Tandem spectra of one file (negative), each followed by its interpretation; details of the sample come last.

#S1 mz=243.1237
	59.0138(140) <C2H3O2- acetate or sugar cross-ring ion>
	71.0500(31) <C4H7O->
	73.0294(23)
	97.0293(40) <C5H5O2->
	99.0088(184) <C4H3O3->
	125.0971(73) <C8H13O->
	139.1128(36)
	142.0269(21)
	155.1078(80)
	155.1445(21) <C10H19O- (C2O4 lost)>
	163.1123(83) <C11H15O- (CH4O4 lost)>
	181.1234(207) <C11H17O2- (CH2O3 lost)>
	183.1019(45)
	199.1339(182) <C11H19O3- (CO2 lost)>
	201.1131(316) <C10H17O4- (C2H2O lost)>
	207.1024(415) <C12H15O3- (2 H2O lost)>
	225.1131(807) <C12H17O4- (H2O lost)>
	226.1166(35)
	243.1236(1000) <precursor>
ID: Putatively 4-Oxododecanedioic acid (C12H20O5, [M-H]-): O=C(O)CCCCCCCC(=O)CCC(=O)O Lipid shorthand: FA 12:2;O3. Class: Organic acids and derivatives > Keto acids and derivatives. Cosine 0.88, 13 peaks. Energy setting: 27.5.

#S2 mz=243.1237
	59.0138(140) <C2H3O2- acetate or sugar cross-ring ion>
	71.0500(31) <C4H7O->
	73.0294(23)
	97.0293(40) <C5H5O2->
	99.0088(184) <C4H3O3->
	125.0971(73) <C8H13O->
	139.1128(36)
	142.0269(21)
	155.1078(80)
	155.1445(21) <C10H19O- (C2O4 lost)>
	163.1123(83) <C11H15O- (CH4O4 lost)>
	181.1234(207) <C11H17O2- (CH2O3 lost)>
	183.1019(45)
	199.1339(182) <C11H19O3- (CO2 lost)>
	201.1131(316) <C10H17O4- (C2H2O lost)>
	207.1024(415) <C12H15O3- (2 H2O lost)>
	225.1131(807) <C12H17O4- (H2O lost)>
	226.1166(35)
	243.1236(1000) <precursor>
ID: [M-H]- of 4-Oxododecanedioic acid (C12H20O5); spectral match. O=C(O)CCCCCCCC(=O)CCC(=O)O. (Keto acids and derivatives). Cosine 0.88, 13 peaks. Energy setting: 27.5.

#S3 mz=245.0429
	71.0138(20)
	73.0296(28)
	78.9590(1000) <O3P->
	88.9883(28)
	96.9697(93) <H2O4P->
	103.9203(35)
	112.9882(27)
	116.0716(31)
	117.0193(45) <C4H5O4->
	128.0353(48)
	152.9958(744) <C3H6O5P- (C3H8O3 lost)>
	154.9752(24)
	171.0064(337) <C3H8O6P- (C3H6O2 lost)>
	245.0430(927) <precursor>
ID: Composition C6H14O8P-; not identified further. Energy setting: 27.5.

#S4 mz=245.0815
	78.9590(23)
	81.0346(45) <C5H5O->
	95.0503(36) <C6H7O->
	96.9696(25)
	97.0295(20) <C5H5O2->
	109.0295(69) <C6H5O2->
	121.0296(29) <C7H5O2->
	123.0452(53) <C7H7O2->
	146.0373(27)
	147.0453(20) <C9H7O2- (C5H6O2 lost)>
	159.0450(90) <C10H7O2- (C4H6O2 lost)>
	160.0530(33) <C10H8O2-•>
	161.0607(103) <C10H9O2- (C4H4O2 lost)>
	162.0321(24)
	173.0606(29) <C11H9O2- (C3H4O2 lost)>
	174.0322(24)
	175.0400(68) <C10H7O3- (C4H6O lost)>
	175.0762(65) <C11H11O2- (C3H2O2 lost)>
	185.0605(22) <C12H9O2- (C2H4O2 lost)>
	187.0400(136) <C11H7O3- (C3H6O lost)>
	188.0477(125) <C11H8O3-•>
	199.0763(28) <C13H11O2- (CH2O2 lost)>
	201.0558(21) <C12H9O3- (C2H4O lost)>
	202.0635(51) <C12H10O3-•>
	203.0713(313) <C12H11O3- (C2H2O lost)>
	212.0478(28)
	227.0713(62) <C14H11O3- (H2O lost)>
	245.0816(1000) <precursor>
ID: Composition C14H13O4-; not identified further. Energy setting: 27.5.

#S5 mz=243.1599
	61.9883(69)
	99.9258(132)
	183.1387(83) <C11H19O2- (C2H4O2 lost)>
	211.1338(1000) <C12H19O3- (CH4O lost)>
	212.1367(41)
ID: Ion C13H23O4-, likely [M-H]- of C13H24O4; structure open. Energy setting: 27.5.
Possible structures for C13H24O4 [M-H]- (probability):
- 12-methoxy-12-oxododecanoic acid, COC(=O)CCCCCCCCCCC(=O)O: 20%
- other: 80%

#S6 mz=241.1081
	61.9882(51)
	69.0345(42) <C4H5O->
	71.0502(53) <C4H7O->
	83.0502(57) <C5H7O->
	153.1288(27)
	179.1075(65) <C11H15O2- (CH2O3 lost)>
	197.1182(1000) <C11H17O3- (CO2 lost)>
	198.1216(39)
	223.0978(28)
	241.1080(962) <precursor>
ID: Composition C12H17O5-; not identified further. Energy setting: 27.5.

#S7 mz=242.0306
	61.9883(1000)
	74.0246(26)
	135.0453(129) <C8H7O2->
	167.0464(42)
	179.0348(155)
	198.0878(22)
ID: Composition C9H8NO7-; not identified further. Class: Benzene and substituted derivatives. Energy setting: 27.5.

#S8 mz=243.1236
	57.0345(24)
	59.0138(543) <C2H3O2->
	72.9930(85) <C2HO3->
	107.0867(33)
	111.0449(28)
	121.1020(20)
	139.1126(44) <C9H15O->
	155.1078(37)
	183.1026(661) <C10H15O3- (C2H4O2 lost)>
	184.1056(31)
	201.1131(1000) <C10H17O4- (C2H2O lost)>
	202.1165(36)
	243.1232(67) <precursor>
ID: Composition C12H19O5-; not identified further. Energy setting: 27.5.

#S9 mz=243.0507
	65.0032(141) <C4HO->
	83.0138(1000) <C4H3O2->
	99.0088(26)
	107.0138(49)
	121.0295(24)
	135.0088(45)
	139.0400(365) <C7H7O3->
	143.0349(180) <C6H7O4->
	151.0037(31)
	167.0349(155) <C8H7O4- (C2H4O3 lost)>
	183.0297(694) <C8H7O5- (C2H4O2 lost)>
	211.0246(79) <C9H7O6- (CH4O lost)>
ID: Composition C10H11O7-; not identified further. Energy setting: 27.5.

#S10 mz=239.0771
	59.0138(1000) <C2H3O2->
	70.9872(23)
	71.0137(31)
	75.0087(36)
	85.0295(29)
	87.0087(149) <C3H3O3->
	88.9881(42) <C2HO4->
	99.0088(41) <C4H3O3->
	101.0241(26)
	117.0191(35)
	128.9680(223)
	161.0454(149) <C6H9O5- (C2H6O3 lost)>
	165.0404(65) <C5H9O6- (C3H6O2 lost)>
	179.0560(732) <C6H11O6- (C2H4O2 lost)>
	239.0766(25) <precursor>
ID: Composition C8H15O8-; not identified further. Class: Organooxygen compounds. Energy setting: 27.5.

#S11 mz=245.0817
	159.0449(44) <C10H7O2- (C4H6O2 lost)>
	187.0399(25)
	202.0628(31)
	215.0349(475) <C12H7O4- (C2H6 lost)>
	216.0383(22)
	230.0581(985) <C13H10O4-•>
	231.0616(46)
	245.0816(1000) <precursor>
ID: Composition C14H13O4-; not identified further. Energy setting: 27.5.

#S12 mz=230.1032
	58.0297(136) <C2H4NO->
	59.0138(330) <C2H3O2->
	85.9300(32)
	88.0403(41) <C3H6NO2->
	100.0768(33)
	114.0925(112) <C6H12NO->
	126.0925(302) <C7H12NO->
	132.0303(103) <C4H6NO4- (C6H10O lost)>
	142.0873(230) <C7H12NO2- (C3H4O3 lost)>
	146.0820(38)
	170.0822(126) <C8H12NO3- (C2H4O2 lost)>
	188.0928(1000) <C8H14NO4- (C2H2O lost)>
	189.0959(26)
	230.1032(65) <precursor>
ID: Composition C10H16NO5-; not identified further. Class: Carboxylic acids and derivatives. Energy setting: 27.5.

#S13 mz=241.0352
	55.0187(15) <C3H3O->
	59.0136(18) <C2H3O2->
	61.9882(15)
	67.0188(19) <C4H3O->
	83.0138(14) <C4H3O2->
	85.0294(15) <C4H5O2->
	95.0139(161) <C5H3O2->
	97.0295(16) <C5H5O2->
	99.0088(34) <C4H3O3->
	109.0294(18) <C6H5O2->
	111.0087(48) <C5H3O3->
	113.0246(31) <C5H5O3->
	123.0085(28)
	125.0244(34) <C6H5O3->
	127.0038(106) <C5H3O4->
	138.0323(63) <C7H6O3-•>
	139.0036(100)
	153.0194(166) <C7H5O4- (C3H4O3 lost)>
	154.0271(166) <C7H6O4-•>
	166.9986(39)
	169.0139(22) <C7H5O5- (C3H4O2 lost)>
	170.0219(18) <C7H6O5-•>
	181.0144(33) <C8H5O5- (C2H4O2 lost)>
	182.0215(34) <C8H6O5-•>
	197.0093(16) <C8H5O6- (C2H4O lost)>
	198.0165(18) <C8H6O6-•>
	213.0405(47) <C9H9O6- (CO lost)>
	241.0352(1000) <precursor>
ID: Composition C10H9O7-; not identified further. Energy setting: 27.5.

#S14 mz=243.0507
	78.9590(22)
	87.0087(1000) <C3H3O3->
	93.0346(68) <C6H5O->
	96.9693(24)
	110.0250(29)
	111.0452(77) <C6H7O2->
	137.0243(21)
ID: Ion C10H11O7-, likely [M-H]- of C10H12O7; structure open. Energy setting: 27.5.
Possible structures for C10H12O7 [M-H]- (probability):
- C=C(OC1CC(C(=O)O)=CC(O)C1O)C(=O)O: 43%
- CC1(C(=O)O)OC2C=C(C(=O)O)CC(O)C2O1 (in silico): 5%
- C=C(OC1C(O)CC=C(C(=O)O)C1O)C(=O)O: 4%
- other: 48%

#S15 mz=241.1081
	57.0345(53) <C3H5O->
	59.0138(427) <C2H3O2->
	61.9882(42)
	72.9930(78) <C2HO3->
	93.0710(78) <C7H9->
	109.0660(35)
	119.0866(166) <C9H11->
	135.0816(95) <C9H11O->
	163.0763(70) <C10H11O2- (C2H6O3 lost)>
	181.0868(138) <C10H13O3- (C2H4O2 lost)>
	199.0974(1000) <C10H15O4- (C2H2O lost)>
	200.1016(25)
	241.1082(52) <precursor>
ID: Composition C12H17O5-; not identified further. Energy setting: 27.5.

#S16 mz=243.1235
	59.0138(564) <C2H3O2->
	61.9882(21)
	72.9930(80) <C2HO3->
	93.0710(28)
	155.1082(28)
	183.1025(594) <C10H15O3- (C2H4O2 lost)>
	199.0400(24)
	201.1131(1000) <C10H17O4- (C2H2O lost)>
	202.1164(39)
	225.1126(63)
	243.1241(100) <precursor>
ID: Composition C12H19O5-; not identified further. Energy setting: 27.5.

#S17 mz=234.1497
	59.0138(15) <C2H3O2->
	179.0706(6)
	218.1185(15) <C13H16NO2- (CH4 lost)>
	234.1497(1000) <precursor>
ID: Ion C14H20NO2-, likely [M-H]- of C14H21NO2; structure open. Class: Benzene and substituted derivatives. Energy setting: 27.5.
Possible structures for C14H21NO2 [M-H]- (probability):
- 2,6-ditert-butyl-4-nitrosophenol, CC(C)(C)c1cc(N=O)cc(C(C)(C)C)c1O: 20%
- other: 80%

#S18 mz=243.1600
	61.9883(27)
	99.9259(48)
	183.1388(79) <C11H19O2- (C2H4O2 lost)>
	211.1338(1000) <C12H19O3- (CH4O lost)>
	212.1375(48)
ID: Ion C13H23O4-, likely [M-H]- of C13H24O4; structure open. Energy setting: 27.5.
Possible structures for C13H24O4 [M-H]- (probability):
- 12-methoxy-12-oxododecanoic acid, COC(=O)CCCCCCCCCCC(=O)O: 20%
- other: 80%

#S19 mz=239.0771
	59.0138(1000) <C2H3O2->
	71.0137(34)
	85.0296(28)
	87.0087(171) <C3H3O3->
	89.0244(20)
	99.0087(40) <C4H3O3->
	117.0193(32)
	141.0188(30)
	161.0454(174) <C6H9O5- (C2H6O3 lost)>
	179.0560(878) <C6H11O6- (C2H4O2 lost)>
ID: Composition C8H15O8-; not identified further. Class: Organooxygen compounds. Energy setting: 27.5.

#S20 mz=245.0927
	58.0298(249) <C2H4NO->
	70.0298(184) <C3H4NO->
	72.0090(50) <C2H2NO2->
	72.0454(42) <C3H6NO->
	74.0247(994) <C2H4NO2- glycinate>
	98.0248(229) <C4H4NO2->
	109.0294(31)
	116.0354(289) <C4H6NO3->
	116.0505(300) <C8H6N->
	130.0658(50) <C9H8N->
	142.0660(79) <C10H8N->
	159.0928(56) <C10H11N2- (C3H2O3 lost)>
	183.0923(27) <C12H11N2- (CH2O3 lost)>
	201.1026(89)
	203.0825(876) <C11H11N2O2- (C2H2O lost)>
	204.0862(37)
	245.0928(1000) <precursor>
ID: Level 2: N-Acetyltryptophan | C13H14N2O3 | [M-H]- | CC(=O)NC(Cc1c[nH]c2ccccc12)C(=O)O. Belongs to Organic acids and derivatives / Carboxylic acids and derivatives. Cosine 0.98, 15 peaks. Energy setting: 27.5.

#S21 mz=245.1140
	78.9590(185)
	82.0296(22)
	84.0455(26)
	96.9695(29)
	116.0717(776) <C5H10NO2->
	128.0353(1000) <C5H6NO3->
	152.9958(137)
	165.1032(21)
	171.0063(63)
	183.1138(73) <C9H15N2O2- (CH2O3 lost)>
	209.0928(96) <C10H13N2O3- (2 H2O lost)>
	227.1034(104) <C10H15N2O4- (H2O lost)>
	245.1139(163) <precursor>
ID: Composition C10H17N2O5-; not identified further. Class: Carboxylic acids and derivatives. Energy setting: 27.5.

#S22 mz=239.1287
	59.0137(31)
	101.0608(79) <C5H9O2->
	109.0660(49) <C7H9O->
	111.0815(48) <C7H11O->
	139.0401(119) <C7H7O3->
	154.0635(325) <C8H10O3-•>
	167.1440(97) <C11H19O- (C2O3 lost)>
	179.0560(40)
	179.1075(52) <C11H15O2- (C2H4O2 lost)>
	182.0580(30)
	195.1389(1000) <C12H19O2- (CO2 lost)>
	196.1429(27)
	239.1285(94) <precursor>
ID: Ion C13H19O4-, likely [M-H]- of C13H20O4; structure open. Energy setting: 27.5.
Possible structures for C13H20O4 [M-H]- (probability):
- CC(C)CC(=O)C1=C(O)C(CC(C)C)OC1=O: 7%
- CC(C)(C)C(=O)C1(O)OC(=O)C=C1C(C)(C)C (in silico): 7%
- other: 86%

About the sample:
Organism listed for the study: Pleuropterus multiflorus
MS platform: Q Exactive
Study: Reference metabolome of Pleuropterus multiflorus, several tissues, redundant spectra removed
